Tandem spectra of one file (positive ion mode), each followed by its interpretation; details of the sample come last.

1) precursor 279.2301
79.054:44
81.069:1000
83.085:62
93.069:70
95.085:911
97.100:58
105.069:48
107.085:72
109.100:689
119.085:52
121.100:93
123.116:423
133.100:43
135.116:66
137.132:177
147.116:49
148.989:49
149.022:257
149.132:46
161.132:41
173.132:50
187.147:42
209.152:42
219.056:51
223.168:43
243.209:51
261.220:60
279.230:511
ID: C18H30O2, seen as [M+H]+: FA 18:3. tR 328 s.
Assigned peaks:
- 79.054 C6H7+
- 81.069 C6H9+ (C12H22O2 lost)
- 83.085 C6H11+ (C12H20O2 lost)
- 93.069 C7H9+ (C11H22O2 lost)
- 95.085 C7H11+ (C11H20O2 lost)
- 97.100 C7H13+ (C11H18O2 lost)
- 105.069 C8H9+ (C10H22O2 lost)
- 107.085 C8H11+ (C10H20O2 lost)
- 109.100 C8H13+ (C10H18O2 lost)
- 119.085 C9H11+ (C9H20O2 lost)
- 121.100 C9H13+ (C9H18O2 lost)
- 123.116 C9H15+ (C9H16O2 lost)
- 133.100 C10H13+ (C8H18O2 lost)
- 135.116 C10H15+ (C8H16O2 lost)
- 137.132 C10H17+ (C8H14O2 lost)
- 147.116 C11H15+ (C7H16O2 lost)
- 149.132 C11H17+ (C7H14O2 lost)
- 161.132 C12H17+ (C6H14O2 lost)
- 209.152 C13H21O2+ (C5H10 lost)
- 223.168 C14H23O2+ (C4H8 lost)
- 243.209 C18H27+ (2 H2O lost)
- 261.220 C18H29O+ (H2O lost)
- 279.230 C18H31O2+ precursor

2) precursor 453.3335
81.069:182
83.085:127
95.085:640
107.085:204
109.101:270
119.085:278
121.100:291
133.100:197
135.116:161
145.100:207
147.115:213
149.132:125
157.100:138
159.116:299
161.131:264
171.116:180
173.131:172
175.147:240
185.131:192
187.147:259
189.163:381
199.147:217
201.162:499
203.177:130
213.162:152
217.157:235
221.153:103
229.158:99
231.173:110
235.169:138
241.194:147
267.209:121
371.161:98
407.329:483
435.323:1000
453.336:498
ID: Ion formula C30H45O3+; adduct and structure open. tR 331 s.
Assigned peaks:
- 81.069 C6H9+
- 83.085 C6H11+
- 95.085 C7H11+
- 107.085 C8H11+
- 109.101 C8H13+
- 119.085 C9H11+
- 121.100 C9H13+
- 133.100 C10H13+
- 135.116 C10H15+
- 145.100 C11H13+
- 147.115 C11H15+
- 149.132 C11H17+
- 157.100 C12H13+
- 159.116 C12H15+
- 161.131 C12H17+
- 171.116 C13H15+
- 173.131 C13H17+
- 175.147 C13H19+
- 185.131 C14H17+
- 187.147 C14H19+
- 189.163 C14H21+
- 199.147 C15H19+
- 201.162 C15H21+
- 203.177 C15H23+
- 213.162 C16H21+
- 217.157 C15H21O+
- 221.153 C14H21O2+
- 229.158 C16H21O+
- 231.173 C16H23O+
- 241.194 C18H25+
- 267.209 C20H27+ (C10H18O3 lost)
- 407.329 C29H43O+ (CH2O2 lost)
- 435.323 C30H43O2+ (H2O lost)
- 453.336 C30H45O3+ precursor

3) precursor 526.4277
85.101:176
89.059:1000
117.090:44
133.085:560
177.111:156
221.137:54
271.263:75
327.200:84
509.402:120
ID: C27H60NO8+; most likely C27H56O8 as [M+NH4]+. No structure assigned. tR 332 s.
Structure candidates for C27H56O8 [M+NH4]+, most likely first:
- CCCCCCCCCCCCCOCCOCCOCCOCCOCCOCCOCCO: 0.19
- CCCCCCCCCCCC(C)OCCOCCOCCOCCOCCOCCOCCO (in silico): 0.10
- none of these: 0.71
Assigned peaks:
- 85.101 C6H13+
- 117.090 C6H13O2+
- 327.200 C14H31O8+ (C13H29N lost)
- 509.402 C27H57O8+ (NH3 lost)

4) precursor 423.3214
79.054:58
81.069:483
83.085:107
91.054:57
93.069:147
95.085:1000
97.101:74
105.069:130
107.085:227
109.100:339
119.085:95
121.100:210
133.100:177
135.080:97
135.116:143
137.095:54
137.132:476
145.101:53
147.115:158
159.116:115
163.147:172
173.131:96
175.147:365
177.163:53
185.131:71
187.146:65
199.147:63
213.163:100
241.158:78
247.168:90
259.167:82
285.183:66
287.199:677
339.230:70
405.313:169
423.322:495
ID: Best ion formula, uncertain: C29H43O2+. tR 333 s.
Assigned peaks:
- 79.054 C6H7+
- 81.069 C6H9+
- 83.085 C6H11+
- 91.054 C7H7+
- 93.069 C7H9+
- 95.085 C7H11+
- 97.101 C7H13+
- 105.069 C8H9+
- 107.085 C8H11+
- 109.100 C8H13+
- 119.085 C9H11+
- 121.100 C9H13+
- 133.100 C10H13+
- 135.080 C9H11O+
- 135.116 C10H15+
- 137.095 C9H13O+
- 137.132 C10H17+
- 145.101 C11H13+
- 147.115 C11H15+
- 159.116 C12H15+
- 163.147 C12H19+
- 173.131 C13H17+
- 175.147 C13H19+
- 177.163 C13H21+
- 185.131 C14H17+
- 187.146 C14H19+
- 199.147 C15H19+
- 213.163 C16H21+
- 241.158 C17H21O+ (C12H22O lost)
- 247.168 C16H23O2+ (C13H20 lost)
- 259.167 C17H23O2+ (C12H20 lost)
- 285.183 C19H25O2+ (C10H18 lost)
- 287.199 C19H27O2+ (C10H16 lost)
- 339.230 C23H31O2+ (C6H12 lost)
- 405.313 C29H41O+ (H2O lost)
- 423.322 C29H43O2+ precursor

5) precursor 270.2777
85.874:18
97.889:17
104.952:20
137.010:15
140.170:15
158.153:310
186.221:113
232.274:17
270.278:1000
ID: Ion formula C17H36NO+; adduct and structure open. tR 336 s.
Assigned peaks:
- 158.153 C9H20NO+ (C8H16 lost)
- 186.221 C12H28N+ (C5H8O lost)
- 270.278 C17H36NO+ precursor

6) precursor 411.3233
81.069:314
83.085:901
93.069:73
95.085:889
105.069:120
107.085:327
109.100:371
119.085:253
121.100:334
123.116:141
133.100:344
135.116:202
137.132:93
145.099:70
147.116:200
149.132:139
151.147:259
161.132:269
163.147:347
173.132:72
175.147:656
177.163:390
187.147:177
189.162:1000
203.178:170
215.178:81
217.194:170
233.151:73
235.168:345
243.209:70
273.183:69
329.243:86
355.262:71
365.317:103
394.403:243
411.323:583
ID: Ion formula C28H43O2+; adduct and structure open. tR 340 s.
Structure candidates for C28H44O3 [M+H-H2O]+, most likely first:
- CC1CCCC2(C(=O)O)CCC3(C)C(=CCC4C5(C)CCC(O)C(C)C5CCC43C)C12: 0.06
- CC1CCC2(C(=O)O)CCC3(C)C(=CCC4C5(C)CCC(O)CC5CCC43C)C2C1C: 0.04
- none of these: 0.90
Assigned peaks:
- 81.069 C6H9+
- 83.085 C6H11+
- 93.069 C7H9+
- 95.085 C7H11+
- 105.069 C8H9+
- 107.085 C8H11+
- 109.100 C8H13+
- 119.085 C9H11+
- 121.100 C9H13+
- 123.116 C9H15+
- 133.100 C10H13+
- 135.116 C10H15+
- 137.132 C10H17+
- 145.099 C11H13+
- 147.116 C11H15+
- 149.132 C11H17+
- 151.147 C11H19+
- 161.132 C12H17+
- 163.147 C12H19+
- 173.132 C13H17+
- 175.147 C13H19+
- 177.163 C13H21+
- 187.147 C14H19+
- 189.162 C14H21+
- 203.178 C15H23+
- 215.178 C16H23+ (C12H20O2 lost)
- 217.194 C16H25+ (C12H18O2 lost)
- 235.168 C15H23O2+ (C13H20 lost)
- 243.209 C18H27+ (C10H16O2 lost)
- 273.183 C18H25O2+ (C10H18 lost)
- 355.262 C24H35O2+ (C4H8 lost)
- 365.317 C27H41+ (CH2O2 lost)
- 411.323 C28H43O2+ precursor

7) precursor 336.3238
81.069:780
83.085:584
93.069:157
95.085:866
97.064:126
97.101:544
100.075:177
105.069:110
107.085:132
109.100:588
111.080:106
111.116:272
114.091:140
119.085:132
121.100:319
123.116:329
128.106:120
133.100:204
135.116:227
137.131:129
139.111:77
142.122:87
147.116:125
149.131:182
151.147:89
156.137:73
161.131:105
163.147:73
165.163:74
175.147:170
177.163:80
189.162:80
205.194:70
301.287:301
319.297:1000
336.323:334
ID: C22H42NO+; most likely C22H41NO as [M+H]+. No structure assigned. tR 353 s.
Assigned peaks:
- 81.069 C6H9+
- 83.085 C6H11+
- 93.069 C7H9+
- 95.085 C7H11+
- 97.064 C6H9O+
- 97.101 C7H13+
- 100.075 C5H10NO+
- 105.069 C8H9+
- 107.085 C8H11+
- 109.100 C8H13+
- 111.080 C7H11O+
- 111.116 C8H15+
- 114.091 C6H12NO+
- 119.085 C9H11+
- 121.100 C9H13+
- 123.116 C9H15+
- 128.106 C7H14NO+
- 133.100 C10H13+
- 135.116 C10H15+
- 137.131 C10H17+ (C12H25NO lost)
- 139.111 C9H15O+ (C13H27N lost)
- 142.122 C8H16NO+ (C14H26 lost)
- 147.116 C11H15+ (C11H27NO lost)
- 149.131 C11H17+ (C11H25NO lost)
- 151.147 C11H19+ (C11H23NO lost)
- 156.137 C9H18NO+ (C13H24 lost)
- 161.131 C12H17+ (C10H25NO lost)
- 163.147 C12H19+ (C10H23NO lost)
- 165.163 C12H21+ (C10H21NO lost)
- 175.147 C13H19+ (C9H23NO lost)
- 177.163 C13H21+ (C9H21NO lost)
- 205.194 C15H25+ (C7H17NO lost)
- 301.287 C22H37+ (H2O + NH3 lost)
- 319.297 C22H39O+ (NH3 lost)
- 336.323 C22H42NO+ precursor

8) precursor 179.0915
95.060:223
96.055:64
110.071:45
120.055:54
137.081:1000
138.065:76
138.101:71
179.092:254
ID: Ion formula C8H11N4O+; adduct and structure open. tR 354 s.
Assigned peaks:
- 95.060 C5H7N2+ (C3H4N2O lost)
- 96.055 C4H6N3+ (C4H5NO lost)
- 110.071 C5H8N3+ (C3H3NO lost)
- 120.055 C6H6N3+ (C2H5NO lost)
- 137.081 C6H9N4+ (C2H2O lost)
- 138.065 C6H8N3O+ (C2H3N lost)
- 179.092 C8H11N4O+ precursor

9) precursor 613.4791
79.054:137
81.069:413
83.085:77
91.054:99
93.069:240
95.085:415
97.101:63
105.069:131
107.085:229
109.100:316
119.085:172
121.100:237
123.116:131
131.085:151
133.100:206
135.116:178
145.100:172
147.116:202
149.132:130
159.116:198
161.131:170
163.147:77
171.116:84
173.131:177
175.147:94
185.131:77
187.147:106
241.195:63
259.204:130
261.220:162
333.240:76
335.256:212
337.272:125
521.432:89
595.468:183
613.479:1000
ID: Ion formula C39H65O5+; adduct and structure open. Likely class: Glycerolipids. tR 360 s.
Assigned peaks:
- 79.054 C6H7+
- 81.069 C6H9+
- 83.085 C6H11+
- 91.054 C7H7+
- 93.069 C7H9+
- 95.085 C7H11+
- 97.101 C7H13+
- 105.069 C8H9+
- 107.085 C8H11+
- 109.100 C8H13+
- 119.085 C9H11+
- 121.100 C9H13+
- 123.116 C9H15+
- 131.085 C10H11+
- 133.100 C10H13+
- 135.116 C10H15+
- 145.100 C11H13+
- 147.116 C11H15+
- 149.132 C11H17+
- 159.116 C12H15+
- 161.131 C12H17+
- 163.147 C12H19+
- 171.116 C13H15+
- 173.131 C13H17+
- 175.147 C13H19+
- 185.131 C14H17+
- 187.147 C14H19+
- 259.204 C18H27O+
- 261.220 C18H29O+
- 333.240 C21H33O3+
- 335.256 C21H35O3+
- 337.272 C21H37O3+
- 521.432 C36H57O2+ (C3H8O3 lost)
- 595.468 C39H63O4+ (H2O lost)
- 613.479 C39H65O5+ precursor

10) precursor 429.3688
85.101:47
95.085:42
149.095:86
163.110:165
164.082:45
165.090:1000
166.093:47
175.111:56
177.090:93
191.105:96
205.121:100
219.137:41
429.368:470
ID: Ion formula C29H49O2+; adduct and structure open. tR 373 s.
Structure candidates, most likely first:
- Cc1c(C)c2c(c(C)c1O)C=CC(C)(CCCC(C)CCCC(C)CCCC(C)C)O2 as [M+H]+: 0.12
- Tocopherylquinone, CC1=C(C)C(=O)C(CCC(C)(O)CCCC(C)CCCC(C)CCCC(C)C)=C(C)C1=O as [M+H-H2O]+: 0.09
- Cc1c(C)c2c(c(C)c1O)CCC(C)(CCCC(C)CCCC(C)CCCC(C)(C)O)O2 as [M+H-H2O]+: 0.04
- 13-hydroxy-alpha-tocopherol, Cc1c(C)c2c(c(C)c1O)CCC(C)(CCCC(C)CCCC(C)CCCC(C)CO)O2 as [M+H-H2O]+: 0.03
- none of these: 0.72
Assigned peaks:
- 85.101 C6H13+
- 95.085 C7H11+
- 149.095 C10H13O+
- 163.110 C11H15O+
- 165.090 C10H13O2+
- 175.111 C12H15O+
- 177.090 C11H13O2+
- 191.105 C12H15O2+
- 205.121 C13H17O2+
- 219.137 C14H19O2+
- 429.368 C29H49O2+ precursor

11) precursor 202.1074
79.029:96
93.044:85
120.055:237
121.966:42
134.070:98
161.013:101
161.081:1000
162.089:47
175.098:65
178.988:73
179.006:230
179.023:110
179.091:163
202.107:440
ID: Ion formula C10H12N5+; adduct and structure open. tR 394 s.
Assigned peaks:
- 79.029 C4H3N2+ (C6H9N3 lost)
- 93.044 C5H5N2+ (C5H7N3 lost)
- 120.055 C6H6N3+ (C4H6N2 lost)
- 134.070 C7H8N3+ (C3H4N2 lost)
- 161.081 C8H9N4+ (C2H3N lost)
- 202.107 C10H12N5+ precursor

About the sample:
Organism or sample type: Cucumis melo
Mass spectrometer: Q Exactive
Sample: material: seed radicle; treatment: water control
Dataset: Bacterized roots 3 (missing samples)
Accession: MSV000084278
